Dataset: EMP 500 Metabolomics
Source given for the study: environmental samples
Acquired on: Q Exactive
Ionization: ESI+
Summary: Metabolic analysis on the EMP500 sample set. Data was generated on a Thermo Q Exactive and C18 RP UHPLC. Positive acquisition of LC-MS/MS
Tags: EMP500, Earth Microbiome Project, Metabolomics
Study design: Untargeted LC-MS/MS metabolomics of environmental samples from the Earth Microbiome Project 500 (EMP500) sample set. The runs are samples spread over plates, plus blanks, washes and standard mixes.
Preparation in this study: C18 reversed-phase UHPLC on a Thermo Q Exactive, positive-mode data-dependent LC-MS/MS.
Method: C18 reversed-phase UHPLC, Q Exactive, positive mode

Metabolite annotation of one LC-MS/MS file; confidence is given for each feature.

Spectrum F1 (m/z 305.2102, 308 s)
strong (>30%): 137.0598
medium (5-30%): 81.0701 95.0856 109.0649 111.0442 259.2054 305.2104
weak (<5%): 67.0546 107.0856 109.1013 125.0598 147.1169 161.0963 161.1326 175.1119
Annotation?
Ion formula C19H29O3+; adduct and structure open. Estimated probability 0.98.

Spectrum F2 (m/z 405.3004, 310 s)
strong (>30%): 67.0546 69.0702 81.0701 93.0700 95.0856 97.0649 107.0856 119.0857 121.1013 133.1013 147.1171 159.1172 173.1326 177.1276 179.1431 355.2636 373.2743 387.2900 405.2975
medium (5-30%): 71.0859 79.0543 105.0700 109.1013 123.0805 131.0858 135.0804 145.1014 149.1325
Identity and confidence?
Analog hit: Methyl Deoxycholate | COC(=O)CCC(C)C1CCC2C3CCC4CC(O)CCC4(C)C3CC(O)C12C | [M+H-H2O]+ | delta +15.9949 | +O. Ion formula C25H41O4+. The scaffold is a hypothesis.

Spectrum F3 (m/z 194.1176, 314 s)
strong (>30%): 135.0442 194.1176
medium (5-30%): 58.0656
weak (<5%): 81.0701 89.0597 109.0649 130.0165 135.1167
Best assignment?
Ion formula C11H16NO2+; adduct and structure open. Estimated probability 1.00.
Chance of each structure for C11H16NO2 [M]+: (4-carboxyphenyl)methyl-trimethylazanium, C[N+](C)(C)Cc1ccc(C(=O)O)cc1 0.30; something else 0.70

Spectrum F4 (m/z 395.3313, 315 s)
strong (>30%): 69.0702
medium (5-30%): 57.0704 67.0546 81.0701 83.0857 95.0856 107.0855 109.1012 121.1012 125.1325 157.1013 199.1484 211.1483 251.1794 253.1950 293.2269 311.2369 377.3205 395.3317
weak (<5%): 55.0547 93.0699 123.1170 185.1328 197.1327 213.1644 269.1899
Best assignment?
Ion C28H43O+, likely [M+H]+ of C28H42O; structure open. Likely class: Steroids and steroid derivatives. Estimated probability 0.77.
Chance of each structure: CC(C)C(C)C=CC(C)C1CC=C2C3=C(CCC21C)C1(C)CCC(O)CC1=CC3 as [M+H]+ 0.18; Cerevisterol, CC(C)C(C)C=CC(C)C1CCC2C3=CC(O)C4(O)CC(O)CCC4(C)C3CCC21C as [M+H-2H2O]+ 0.14; something else 0.68

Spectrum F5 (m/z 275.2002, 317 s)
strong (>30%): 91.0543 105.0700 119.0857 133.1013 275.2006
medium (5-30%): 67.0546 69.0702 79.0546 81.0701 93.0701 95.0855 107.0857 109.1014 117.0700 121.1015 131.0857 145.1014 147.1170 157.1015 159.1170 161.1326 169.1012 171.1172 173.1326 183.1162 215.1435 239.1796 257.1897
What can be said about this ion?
Ion formula C18H27O2+; adduct and structure open. Likely class: Fatty Acyls. Estimated probability 1.00.

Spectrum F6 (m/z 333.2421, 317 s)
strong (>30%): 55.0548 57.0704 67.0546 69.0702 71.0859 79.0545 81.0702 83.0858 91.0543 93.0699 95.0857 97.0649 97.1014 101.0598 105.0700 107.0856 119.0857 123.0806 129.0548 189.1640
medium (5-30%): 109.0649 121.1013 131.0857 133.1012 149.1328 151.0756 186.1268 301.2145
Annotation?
Ion formula C21H33O3+; adduct and structure open. Estimated probability 0.99.

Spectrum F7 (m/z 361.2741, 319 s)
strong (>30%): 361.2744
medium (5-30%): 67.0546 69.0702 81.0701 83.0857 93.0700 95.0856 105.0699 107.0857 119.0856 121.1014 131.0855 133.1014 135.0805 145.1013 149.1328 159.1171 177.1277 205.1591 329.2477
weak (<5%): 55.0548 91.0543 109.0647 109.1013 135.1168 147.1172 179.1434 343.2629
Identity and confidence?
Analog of FA 18:4 ethyl ester; mass difference +56.0262, +C3H4O. That gives C23H36O3 ([M+H]+). Treat the relationship as a lead only.

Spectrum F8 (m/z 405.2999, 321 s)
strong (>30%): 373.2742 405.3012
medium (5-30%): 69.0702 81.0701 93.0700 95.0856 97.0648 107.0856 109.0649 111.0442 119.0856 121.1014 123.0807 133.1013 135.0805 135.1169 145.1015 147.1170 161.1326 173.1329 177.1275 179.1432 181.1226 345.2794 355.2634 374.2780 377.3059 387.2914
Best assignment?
Ion formula C25H41O4+; adduct and structure open. Estimated probability 0.99.
